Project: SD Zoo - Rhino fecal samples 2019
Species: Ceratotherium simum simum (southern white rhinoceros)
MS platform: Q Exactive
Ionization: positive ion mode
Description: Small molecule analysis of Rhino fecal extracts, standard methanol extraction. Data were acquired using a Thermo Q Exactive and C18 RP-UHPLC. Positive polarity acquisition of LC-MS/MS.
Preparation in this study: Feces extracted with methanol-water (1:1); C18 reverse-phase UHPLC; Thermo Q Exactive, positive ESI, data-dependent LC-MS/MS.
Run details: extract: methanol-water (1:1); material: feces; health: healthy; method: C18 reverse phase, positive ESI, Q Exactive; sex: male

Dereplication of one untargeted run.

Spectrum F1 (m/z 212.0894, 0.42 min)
70.0655:14[C4H8N+] 101.0598:5[C5H9O2+] 112.0393:5[C5H6NO2+] 134.0600:5[C8H8NO+ (loss of H7NaO3)] 152.0706:20[C8H10NO2+ (loss of H5NaO2)] 153.0741:4 188.9240:5 193.9297:7 194.0808:12 212.0896:100[C8H15NNaO4+ precursor]
Composition C8H15NNaO4+; not identified further. This ion alone may not settle the call.

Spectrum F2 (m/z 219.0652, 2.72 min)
133.0646:6[C9H9O+ (loss of C3H2O3)] 145.0646:7[C10H9O+ (loss of C2H2O3)] 149.0598:28[C9H9O2+ (loss of C3H2O2)] 163.0755:11[C10H11O2+ (loss of C2O2)] 165.0181:7 173.0599:17[C11H9O2+ (loss of CH2O2)] 191.0338:13[C10H7O4+ (loss of C2H4)] 191.0703:17[C11H11O3+ (loss of CO)] 201.0545:77[C12H9O3+ (loss of H2O)] 219.0652:100[C12H11O4+ precursor]
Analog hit: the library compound | Cc1oc(=O)c2c(O)cc(O)c(C=O)c2c1C | [M+H]+ | delta -15.9949 | -O. Ion C12H11O4+, neutral C12H10O4. Treat the relationship as a lead only.

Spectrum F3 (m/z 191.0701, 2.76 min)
121.0287:10[C7H5O2+ (loss of C4H6O)] 131.0856:13 145.1012:11 147.0206:6 149.0601:7[C9H9O2+ (loss of C2H2O)] 156.0250:11 163.0394:6[C9H7O3+ (loss of C2H4)] 163.0753:25[C10H11O2+ (loss of CO)] 173.0591:23[C11H9O2+ (loss of H2O)] 191.0700:100[C11H11O3+ precursor]
Composition C11H11O3+; not identified further.

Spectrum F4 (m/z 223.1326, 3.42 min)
93.0698:15[C7H9+] 121.1011:10[C9H13+] 123.1169:14[C9H15+] 145.1014:38[C11H13+ (loss of C2H6O3)] 159.1172:16[C12H15+ (loss of CH2O2 + H2O)] 163.1117:100[C11H15O+ (loss of C2H4O2)] 171.0384:14 177.1278:20[C12H17O+ (loss of CH2O2)] 205.1225:53[C13H17O2+ (loss of H2O)] 223.1330:76[C13H19O3+ precursor]
Composition C13H19O3+; not identified further.

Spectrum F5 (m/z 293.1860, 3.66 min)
81.0700:8[C6H9+] 95.0854:7[C7H11+] 108.0805:33[C7H10N+] 109.0648:9[C7H9O+] 119.0855:7[C9H11+] 126.0917:9[C7H12NO+] 150.0913:16[C9H12NO+] 168.1018:100[C9H14NO2+] 252.0723:6 275.1742:7
Composition C16H25N2O3+; not identified further.

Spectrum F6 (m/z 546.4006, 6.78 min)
57.0704:25[C4H9+] 71.0858:51[C5H11+] 85.1012:30[C6H13+] 89.0598:100 121.0648:34[C8H9O+] 133.0860:51 209.1163:12[C12H17O3+] 247.2058:23[C17H27O+] 291.2324:23[C19H31O2+] 403.2333:15[C20H35O8+]
Ion C29H56NO8+, likely [M+NH4]+ of C29H52O8; structure open.
Possible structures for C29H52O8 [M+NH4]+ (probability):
- 49% CCCCCCCCCc1ccc(OCCOCCOCCOCCOCCOCCOCCO)cc1
- 6% CCCCCCC(C)(C)c1ccc(OCCOCCOCCOCCOCCOCCOCCO)cc1
- 5% CCC(C)CCC(CC)c1ccc(OCCOCCOCCOCCOCCOCCOCCO)cc1
- 3% CC(C)CCCCCCc1ccc(OCCOCCOCCOCCOCCOCCOCCO)cc1
- 37% something else

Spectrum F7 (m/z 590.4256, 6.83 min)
57.0703:11[C4H9+] 71.0858:34[C5H11+] 85.1011:18[C6H13+] 89.0597:100 121.0646:22[C8H9O+] 133.0858:54 165.0909:14[C10H13O2+] 177.1114:11 247.2062:19[C17H27O+] 291.2311:26[C19H31O2+]
Ion C31H60NO9+, likely [M+NH4]+ of C31H56O9; structure open.
Possible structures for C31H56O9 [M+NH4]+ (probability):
- 42% CCCCCCCCCc1ccc(OCCOCCOCCOCCOCCOCCOCCOCCO)cc1
- 7% CCCCCCC(C)(C)c1ccc(OCCOCCOCCOCCOCCOCCOCCOCCO)cc1
- 3% CCC(C)CCC(CC)c1ccc(OCCOCCOCCOCCOCCOCCOCCOCCO)cc1
- 48% something else
